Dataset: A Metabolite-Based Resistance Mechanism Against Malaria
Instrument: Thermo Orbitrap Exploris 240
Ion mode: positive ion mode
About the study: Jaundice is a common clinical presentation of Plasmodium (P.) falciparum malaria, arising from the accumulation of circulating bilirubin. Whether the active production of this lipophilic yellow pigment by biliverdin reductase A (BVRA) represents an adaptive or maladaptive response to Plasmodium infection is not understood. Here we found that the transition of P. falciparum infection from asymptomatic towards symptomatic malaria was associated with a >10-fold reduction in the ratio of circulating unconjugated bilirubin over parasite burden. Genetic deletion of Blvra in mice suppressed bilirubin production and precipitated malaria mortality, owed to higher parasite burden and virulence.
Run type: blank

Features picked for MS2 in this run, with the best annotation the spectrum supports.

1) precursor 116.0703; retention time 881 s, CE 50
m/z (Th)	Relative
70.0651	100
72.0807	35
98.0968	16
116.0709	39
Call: Proline, O=C(O)C1CCCN1; C5H9NO2, [M+H]+. No standard was run.
Candidates for C5H9NO2 [M+H]+, with the chance of each: Proline, O=C(O)C1CCCN1: 0.95; not listed: 0.05
Annotated peaks: 70.0651 C4H8N+ pyrrolinium (proline/pyrrolidine immonium); 72.0807 C4H10N+ (loss of CO2); 116.0709 C5H10NO2+ (precursor)

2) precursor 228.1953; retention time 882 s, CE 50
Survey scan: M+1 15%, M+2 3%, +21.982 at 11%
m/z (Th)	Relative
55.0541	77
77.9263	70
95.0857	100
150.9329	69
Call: Composition C13H26NO2+; not identified further.
Annotated peaks: 55.0541 C4H7+; 95.0857 C7H11+

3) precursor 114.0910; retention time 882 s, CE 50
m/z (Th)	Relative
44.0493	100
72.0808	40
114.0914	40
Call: Composition C6H12NO+; not identified further.
Annotated peaks: 44.0493 C2H6N+ (loss of C4H6O); 72.0808 C4H10N+ (loss of C2H2O); 114.0914 C6H12NO+ (precursor)

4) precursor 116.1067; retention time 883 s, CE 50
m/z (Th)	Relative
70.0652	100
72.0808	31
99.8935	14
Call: Composition C6H14NO+; not identified further.
Annotated peaks: 70.0652 C4H8N+ (loss of C2H6O); 72.0808 C4H10N+ (loss of C2H4O)

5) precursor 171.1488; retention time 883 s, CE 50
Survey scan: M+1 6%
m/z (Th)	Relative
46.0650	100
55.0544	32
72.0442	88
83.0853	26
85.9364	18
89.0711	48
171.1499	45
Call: 3-Cyclohexyl-1,1-dimethylurea, CN(C)C(=O)NC1CCCCC1; C9H18N2O, [M+H]+. No standard was run. Likely class: Organic carbonic acids and derivatives.
Candidates for C9H18N2O [M+H]+, with the chance of each: 3-Cyclohexyl-1,1-dimethylurea, CN(C)C(=O)NC1CCCCC1: 0.92; not listed: 0.08
Annotated peaks: 46.0650 C2H8N+; 55.0544 C4H7+; 72.0442 C3H6NO+ (loss of C6H13N); 83.0853 C6H11+ (loss of C3H8N2O); 89.0711 C3H9N2O+ (loss of C6H10); 171.1499 C9H19N2O+ (precursor)

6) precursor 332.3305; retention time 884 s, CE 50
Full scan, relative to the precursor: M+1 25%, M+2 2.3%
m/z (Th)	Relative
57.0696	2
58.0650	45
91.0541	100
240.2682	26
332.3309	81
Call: Composition C23H42N+; not identified further. Likely class: Benzene and substituted derivatives.
Annotated peaks: 58.0650 C3H8N+; 91.0541 C7H7+; 240.2682 C16H34N+ (loss of C7H8); 332.3309 C23H42N+ (precursor)

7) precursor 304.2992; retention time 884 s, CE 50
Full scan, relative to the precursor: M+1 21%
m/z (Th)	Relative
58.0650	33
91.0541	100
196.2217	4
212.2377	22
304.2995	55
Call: [M]+ of C21H38N: Benzododecinium, CCCCCCCCCCCC[N+](C)(C)Cc1ccccc1, or an isomer much like it.
Candidates for C21H38N [M]+, with the chance of each: Benzododecinium, CCCCCCCCCCCC[N+](C)(C)Cc1ccccc1: 0.97; not listed: 0.03
Annotated peaks: 58.0650 C3H8N+; 91.0541 C7H7+; 212.2377 C14H30N+ (loss of C7H8); 304.2995 C21H38N+ (precursor)

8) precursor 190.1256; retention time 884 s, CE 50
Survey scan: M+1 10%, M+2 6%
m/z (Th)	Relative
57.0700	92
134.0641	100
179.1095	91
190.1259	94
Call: Composition C9H20NOS+; not identified further.
Annotated peaks: 57.0700 C4H9+; 134.0641 C5H12NOS+ (loss of C4H8); 190.1259 C9H20NOS+ (precursor)

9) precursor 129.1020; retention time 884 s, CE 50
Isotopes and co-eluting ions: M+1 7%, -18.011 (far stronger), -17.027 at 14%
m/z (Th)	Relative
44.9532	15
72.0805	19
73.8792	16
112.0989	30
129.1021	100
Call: Composition C6H13N2O+; not identified further.
Annotated peaks: 72.0805 C4H10N+ (loss of C2H3NO); 129.1021 C6H13N2O+ (precursor)

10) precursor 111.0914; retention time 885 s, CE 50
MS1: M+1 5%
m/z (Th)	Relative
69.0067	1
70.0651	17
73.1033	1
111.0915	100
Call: Composition C6H11N2+; not identified further.
Annotated peaks: 70.0651 C4H8N+ (loss of C2H3N); 111.0915 C6H11N2+ (precursor)

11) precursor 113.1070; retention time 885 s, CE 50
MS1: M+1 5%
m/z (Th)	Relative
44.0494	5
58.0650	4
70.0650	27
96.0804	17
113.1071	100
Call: C6H13N2+; most likely C6H12N2 as [M+H]+. No structure assigned.
Annotated peaks: 44.0494 C2H6N+ (loss of C4H7N); 58.0650 C3H8N+ (loss of C3H5N); 70.0650 C4H8N+ (loss of C2H5N); 96.0804 C6H10N+ (loss of NH3); 113.1071 C6H13N2+ (precursor)

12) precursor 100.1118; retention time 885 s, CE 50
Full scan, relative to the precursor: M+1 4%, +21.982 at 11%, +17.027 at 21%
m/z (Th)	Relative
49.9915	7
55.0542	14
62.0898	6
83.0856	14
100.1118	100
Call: Composition C6H14N+; not identified further.
Annotated peaks: 55.0542 C4H7+ (loss of C2H7N); 83.0856 C6H11+ (loss of NH3); 100.1118 C6H14N+ (precursor)

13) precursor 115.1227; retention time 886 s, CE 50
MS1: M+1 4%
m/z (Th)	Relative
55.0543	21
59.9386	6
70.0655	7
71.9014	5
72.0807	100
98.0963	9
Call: C6H15N2+; most likely C6H14N2 as [M+H]+. No structure assigned.
Candidates for C6H14N2 [M+H]+, with the chance of each: 2,4,5-trimethylimidazolidine, CC1NC(C)C(C)N1: 0.05; 2-methyl-1,3-diazepane, CC1NCCCCN1: 0.04; N'-ethenylbutane-1,4-diamine, C=CNCCCCN: 0.04; 2-(aziridin-1-yl)-2-methylpropan-1-amine, CC(C)(CN)N1CC1: 0.03; not listed: 0.84
Annotated peaks: 55.0543 C4H7+ (loss of C2H8N2); 70.0655 C4H8N+ (loss of C2H7N); 72.0807 C4H10N+ (loss of C2H5N); 98.0963 C6H12N+ (loss of NH3)

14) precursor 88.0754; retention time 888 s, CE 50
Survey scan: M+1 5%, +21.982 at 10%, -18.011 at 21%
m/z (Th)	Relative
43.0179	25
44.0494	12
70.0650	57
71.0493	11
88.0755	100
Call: C4H10NO+; most likely C4H9NO as [M+H]+. No structure assigned.
Candidates for C4H9NO [M+H]+, with the chance of each: 3-aminobutan-2-one, CC(=O)C(C)N: 0.23; 4-iminobutan-2-ol, CC(O)CC=N: 0.03; not listed: 0.74
Annotated peaks: 43.0179 C2H3O+ (loss of C2H7N); 44.0494 C2H6N+ (loss of C2H4O); 70.0650 C4H8N+ (loss of H2O); 71.0493 C4H7O+ (loss of NH3); 88.0755 C4H10NO+ (precursor)

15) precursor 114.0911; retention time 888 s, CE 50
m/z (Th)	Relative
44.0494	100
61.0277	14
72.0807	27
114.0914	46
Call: Composition C6H12NO+; not identified further.
Candidates, with the chance of each: 1-(2,3-dimethylaziridin-1-yl)ethanone, CC(=O)N1C(C)C1C as [M+H]+: 0.09; 1-(2,2-dimethylaziridin-1-yl)ethanone, CC(=O)N1CC1(C)C as [M+H]+: 0.06; Norleucine, CCCCC(N)C(=O)O as [M+H-H2O]+: 0.04; not listed: 0.81
Annotated peaks: 44.0494 C2H6N+ (loss of C4H6O); 72.0807 C4H10N+ (loss of C2H2O); 114.0914 C6H12NO+ (precursor)

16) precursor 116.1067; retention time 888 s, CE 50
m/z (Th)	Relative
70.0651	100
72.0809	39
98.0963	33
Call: Composition C6H14NO+; not identified further.
Annotated peaks: 70.0651 C4H8N+ (loss of C2H6O); 72.0809 C4H10N+ (loss of C2H4O); 98.0963 C6H12N+ (loss of H2O)

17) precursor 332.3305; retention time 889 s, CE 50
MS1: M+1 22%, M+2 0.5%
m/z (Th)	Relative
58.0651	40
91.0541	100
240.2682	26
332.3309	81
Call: [M]+ of C23H42N: Benzyl-dimethyl-tetradecylammonium, CCCCCCCCCCCCCC[N+](C)(C)Cc1ccccc1, or an isomer much like it. Likely class: Benzene and substituted derivatives.
Candidates for C23H42N [M]+, with the chance of each: Benzyl-dimethyl-tetradecylammonium, CCCCCCCCCCCCCC[N+](C)(C)Cc1ccccc1: 0.97; not listed: 0.03
Annotated peaks: 58.0651 C3H8N+; 91.0541 C7H7+; 240.2682 C16H34N+ (loss of C7H8); 332.3309 C23H42N+ (precursor)

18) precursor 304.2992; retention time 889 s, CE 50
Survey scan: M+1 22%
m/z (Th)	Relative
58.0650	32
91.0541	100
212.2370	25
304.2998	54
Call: [M]+ of C21H38N: Benzododecinium, CCCCCCCCCCCC[N+](C)(C)Cc1ccccc1, or an isomer much like it.
Candidates for C21H38N [M]+, with the chance of each: Benzododecinium, CCCCCCCCCCCC[N+](C)(C)Cc1ccccc1: 0.97; not listed: 0.03
Annotated peaks: 58.0650 C3H8N+; 91.0541 C7H7+; 212.2370 C14H30N+ (loss of C7H8); 304.2998 C21H38N+ (precursor)

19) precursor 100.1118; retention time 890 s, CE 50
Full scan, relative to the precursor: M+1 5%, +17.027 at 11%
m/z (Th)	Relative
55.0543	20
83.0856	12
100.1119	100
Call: Composition C6H14N+; not identified further.
Annotated peaks: 55.0543 C4H7+ (loss of C2H7N); 83.0856 C6H11+ (loss of NH3); 100.1119 C6H14N+ (precursor)

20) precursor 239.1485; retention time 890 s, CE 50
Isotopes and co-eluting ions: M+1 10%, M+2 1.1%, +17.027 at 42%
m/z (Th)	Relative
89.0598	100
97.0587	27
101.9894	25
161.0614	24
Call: Composition C10H23O6+; not identified further.
Candidates for C10H22O6 [M+H]+, with the chance of each: pentaethylene glycol, OCCOCCOCCOCCOCCO: 0.30; not listed: 0.70
Annotated peaks: 89.0598 C4H9O2+
